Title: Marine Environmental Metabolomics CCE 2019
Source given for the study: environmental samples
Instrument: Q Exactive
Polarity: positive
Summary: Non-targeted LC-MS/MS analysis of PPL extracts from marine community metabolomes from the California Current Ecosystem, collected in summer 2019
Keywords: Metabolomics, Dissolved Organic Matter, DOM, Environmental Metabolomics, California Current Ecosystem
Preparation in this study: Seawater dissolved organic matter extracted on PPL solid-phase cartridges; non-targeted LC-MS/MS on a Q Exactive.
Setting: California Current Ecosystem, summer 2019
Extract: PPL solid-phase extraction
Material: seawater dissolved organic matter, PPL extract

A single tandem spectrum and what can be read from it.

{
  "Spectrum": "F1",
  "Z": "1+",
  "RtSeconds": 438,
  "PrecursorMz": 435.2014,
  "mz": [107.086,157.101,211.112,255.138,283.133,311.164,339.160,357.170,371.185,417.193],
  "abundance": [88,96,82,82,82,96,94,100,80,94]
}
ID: Fragment formulas: 357.170 C21H25O5+, 311.164 C20H23O3+. Ion C23H31O8+, likely [M+H]+ of C23H30O8; structure open. Estimated probability 0.95.
